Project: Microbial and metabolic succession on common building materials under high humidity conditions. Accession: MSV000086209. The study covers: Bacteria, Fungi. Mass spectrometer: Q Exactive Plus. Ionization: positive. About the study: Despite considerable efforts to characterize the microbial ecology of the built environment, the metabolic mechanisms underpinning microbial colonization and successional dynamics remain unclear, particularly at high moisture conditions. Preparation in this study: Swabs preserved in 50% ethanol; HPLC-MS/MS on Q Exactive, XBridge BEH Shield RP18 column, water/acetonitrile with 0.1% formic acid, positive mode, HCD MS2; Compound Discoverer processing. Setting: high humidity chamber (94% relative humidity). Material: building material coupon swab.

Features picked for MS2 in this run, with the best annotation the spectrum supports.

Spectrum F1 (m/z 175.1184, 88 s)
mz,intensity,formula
60.0563,43,
70.0657,59,C4H8N+
72.0813,13,C4H10N+
84.0448,7,
84.0811,8,
111.0551,2,
112.0757,3,
112.0870,4,C5H10N3+ (CH5NO2 lost)
113.0710,3,C5H9N2O+ (CH6N2O lost)
115.0865,4,C5H11N2O+ (CH4N2O lost)
116.0706,55,C5H10NO2+ from *CCCC(N)C(=O)O
117.0740,2,
130.0498,3,
130.0861,10,
130.0972,18,C5H12N3O+ (CH3NO lost)
130.1225,2,
157.0604,5,
157.1084,4,C6H13N4O+ (H2O lost)
158.0803,5,
158.0919,22,C6H12N3O2+ (NH3 lost)
159.0761,12,
175.1186,100,C6H15N4O2+ precursor
Result: Neutral formula C6H14N4O2 ([M+H]+); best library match Arginine, SMILES N=C(N)NCCCC(N)C(=O)O. Compound class: Organic acids and derivatives > Carboxylic acids and derivatives.

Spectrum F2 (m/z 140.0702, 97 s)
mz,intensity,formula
57.0341,3,
67.0183,2,
67.0547,1,
74.0969,1,
77.0391,1,
79.0546,4,
80.0499,1,
84.0448,10,C4H6NO+ (C3H4O lost)
94.0653,50,C6H8N+ (CH2O2 lost)
95.0494,4,
95.0687,2,
122.0599,100,C7H8NO+ (H2O lost)
123.0633,5,
140.0699,13,C7H10NO2+ precursor
Result: The ion is C7H10NO2+.

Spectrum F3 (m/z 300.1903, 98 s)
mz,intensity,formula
70.0657,90,C4H8N+
72.0813,33,C4H10N+
84.0811,4,C5H10N+
86.0968,40,C5H12N+
104.1071,25,C5H14NO+
116.0706,45,C5H10NO2+
118.0862,100,C5H12NO2+
120.0805,6,C8H10N+
122.0600,5,C7H8NO+
124.0389,4,C6H6NO2+
141.1018,24,C7H13N2O+
157.1332,18,C8H17N2O+
166.0859,4,C9H12NO2+
169.0969,8,C8H13N2O2+
182.1174,5,C10H16NO2+
183.1491,9,C10H19N2O+
184.0634,35,
187.1073,82,C8H15N2O3+
188.1113,5,
229.1542,61,C11H21N2O3+ (C3H5NO lost)
230.1573,5,
255.0160,6,
Result: Ion C14H26N3O4+, likely [M+H]+ of C14H25N3O4; structure open.

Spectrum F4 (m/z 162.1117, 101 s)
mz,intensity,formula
57.0706,2,C4H9+
60.0814,10,C3H10N+
61.0289,2,C2H5O2+
69.0340,3,C4H5O+ (C3H11NO2 lost)
70.0291,2,C3H4NO+ (C4H12O2 lost)
74.0241,4,C2H4NO2+ (C5H12O lost)
74.0605,3,C3H8NO+ (C4H8O2 lost)
84.0445,1,C4H6NO+ (C3H10O2 lost)
84.9598,1,
85.0287,8,C4H5O2+ (C3H11NO lost)
88.0396,11,C3H6NO2+ (C4H10O lost)
89.0600,3,C4H9O2+ (C3H7NO lost)
97.0286,1,
98.0602,6,C5H8NO+ (C2H8O2 lost)
102.0551,11,C4H8NO2+ (C3H8O lost)
102.0915,4,C5H12NO+ (C2H4O2 lost)
103.0391,11,C4H7O3+ (C3H9N lost)
105.0334,1,
116.0705,20,C5H10NO2+ (C2H6O lost)
127.0389,1,
144.0649,3,
162.1120,100,C7H16NO3+ precursor
Result: The ion is C7H16NO3+.

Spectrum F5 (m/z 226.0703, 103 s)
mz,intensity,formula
57.0342,4,C3H5O+
61.0290,13,C2H5O2+
69.0340,13,C4H5O+
73.0289,5,C3H5O2+
81.0340,9,C5H5O+
84.0811,5,
85.0288,92,C4H5O2+
91.0392,10,C3H7O3+
96.0447,12,C5H6NO+
97.0286,22,C5H5O2+
99.0443,5,C5H7O2+
102.0551,14,C4H8NO2+
103.0391,97,C4H7O3+
109.0284,8,C6H5O2+
124.0392,92,C6H6NO2+
125.0425,3,
127.0389,20,C6H7O3+ (C4H5NO2 lost)
130.0495,3,
145.0492,18,C6H9O4+ (C4H3NO lost)
163.0595,4,
180.0654,3,
226.0704,100,C10H12NO5+ precursor
Result: The ion is C10H12NO5+.

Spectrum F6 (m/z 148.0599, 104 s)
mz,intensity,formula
84.0447,100,C4H6NO+ (CH2O2 + H2O lost)
85.0287,2,C4H5O2+ (CH5NO2 lost)
85.0481,4,
102.0551,23,C4H8NO2+ (CH2O2 lost)
130.0496,29,C5H8NO3+ (H2O lost)
131.0535,3,
148.0600,7,C5H10NO4+ precursor
Result: Neutral formula C5H9NO4 ([M+H]+); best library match glutamic acid, SMILES NC(CCC(=O)O)C(=O)O. (Organic acids and derivatives > Carboxylic acids and derivatives)

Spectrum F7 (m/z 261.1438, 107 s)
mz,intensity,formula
67.0548,26,C5H7+
70.0656,15,C4H8N+
84.0448,26,C4H6NO+
84.0812,14,C5H10N+
85.0287,40,C4H5O2+
85.0652,20,C5H9O+
85.0764,14,C4H9N2+
86.0605,14,C4H8NO+
86.0967,100,C5H12N+
95.0494,14,C6H7O+
104.1071,67,C5H14NO+
105.1106,14,
113.0596,61,C6H9O2+
118.0858,25,C5H12NO2+
130.0490,22,C5H8NO3+
131.0812,27,C5H11N2O2+
132.1016,22,C6H14NO2+
142.0858,24,C7H12NO2+
143.1175,19,C7H15N2O+
144.1016,62,C7H14NO2+
147.0759,24,C5H11N2O3+
197.1279,27,C10H17N2O2+ (CH2O2 + H2O lost)
Result: The ion is C11H21N2O5+. Likely class: Carboxylic acids and derivatives.

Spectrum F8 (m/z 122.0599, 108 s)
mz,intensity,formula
67.0549,1,
77.0390,1,
79.0545,3,C6H7+ (HNCO lost)
80.0498,3,C5H6N+ (C2H2O lost)
81.0706,1,
94.0654,29,C6H8N+ (CO lost)
95.0494,4,C6H7O+ (HCN lost)
95.0687,1,
96.0443,2,C5H6NO+ (C2H2 lost)
122.0599,100,C7H8NO+ precursor
Result: The ion is C7H8NO+.
Chance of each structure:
  17% Benzamide, NC(=O)c1ccccc1 as [M+H]+
  7% Gabaculine, NC1C=CC=C(C(=O)O)C1 as [M+H-H2O]+
  3% NC=C1C=CC=CC1=O as [M+H]+
  3% 6-aminocyclohexa-1,3-diene-1-carboxylic acid, NC1CC=CC=C1C(=O)O as [M+H-H2O]+
  70% none of these

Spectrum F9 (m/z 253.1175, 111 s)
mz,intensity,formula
70.0656,15,C4H8N+
72.0813,13,C4H10N+
96.0448,12,C5H6NO+
97.0286,15,C5H5O2+
98.0603,30,C5H8NO+
101.0600,15,C5H9O2+
114.0916,47,C6H12NO+
120.0807,100,C8H10N+
122.0603,31,C7H8NO+
130.0498,26,C5H8NO3+
136.0614,74,
136.0758,32,C8H10NO+
140.0702,12,C7H10NO2+
145.0070,15,
149.0024,25,
158.0810,26,C7H12NO3+ (C5H5NO lost)
159.0231,12,
165.0089,12,
171.0230,34,
187.0182,14,
225.0052,35,
253.1170,43,C12H17N2O4+ precursor
Result: Ion C12H17N2O4+, likely [M+H]+ of C12H16N2O4; structure open.

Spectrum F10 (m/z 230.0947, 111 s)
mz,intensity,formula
60.0815,32,C3H10N+ protonated trimethylamine
69.0340,1,
70.0657,5,
72.0813,6,
85.0288,8,
86.0063,1,C3H4NS+
86.0604,2,
86.0968,5,
98.0603,2,
100.0217,2,
116.0707,6,
127.0323,100,C5H7N2S+
128.0361,3,
169.0970,2,
171.0216,2,C6H7N2O2S+ from *C(Cc1c[nH]c(=S)[nH]1)C(=O)O
184.0634,2,
185.0972,1,
186.1056,65,C8H16N3S+ (CO2 lost)
187.1083,4,
194.0809,3,
212.0898,1,
230.0952,14,C9H16N3O2S+ precursor
Result: Putatively Ergothioneine (C9H16N3O2S, [M]+): C[N+](C)(C)C(Cc1c[nH]c(=S)[nH]1)C(=O)O. Class: Organic acids and derivatives / Carboxylic acids and derivatives.

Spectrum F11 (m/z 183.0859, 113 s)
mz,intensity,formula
57.0341,7,C3H5O+
61.0290,7,C2H5O2+
69.0340,100,C4H5O+
70.0375,3,
71.0497,5,C4H7O+
73.0289,3,C3H5O2+
81.0338,4,C5H5O+
83.0495,26,C5H7O+
85.0288,15,C4H5O2+ (C2H10O4 lost)
86.0968,2,
87.0443,9,C4H7O2+ (C2H8O4 lost)
99.0442,13,C5H7O2+ (CH8O4 lost)
103.0391,2,C4H7O3+ (C2H8O3 lost)
104.1071,56,
105.0335,1,
111.0440,13,C6H7O2+ (H8O4 lost)
113.9635,3,
117.0546,2,C5H9O3+ (CH6O3 lost)
129.0544,9,C6H9O3+ (3 H2O lost)
136.0753,3,
147.0648,12,C6H11O4+ (2 H2O lost)
Result: C6H14O6, [M+H]+: Mannitol or an isomer (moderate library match). OCC(O)C(O)C(O)C(O)CO. (Organic oxygen compounds > Organooxygen compounds)

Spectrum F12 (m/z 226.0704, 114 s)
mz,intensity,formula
57.0342,4,C3H5O+
61.0290,20,C2H5O2+
69.0340,16,C4H5O+
71.0132,4,
73.0289,6,C3H5O2+
81.0338,8,C5H5O+
85.0287,100,C4H5O2+
86.0320,3,
87.0442,3,
91.0392,14,C3H7O3+
96.0445,6,C5H6NO+
97.0286,30,C5H5O2+
99.0443,7,C5H7O2+
102.0549,4,
103.0390,38,C4H7O3+
109.0284,7,C6H5O2+
124.0391,36,C6H6NO2+
127.0386,27,C6H7O3+ (C4H5NO2 lost)
145.0491,24,C6H9O4+ (C4H3NO lost)
151.0276,3,
163.0601,5,
226.0703,41,C10H12NO5+ precursor
Result: The ion is C10H12NO5+.
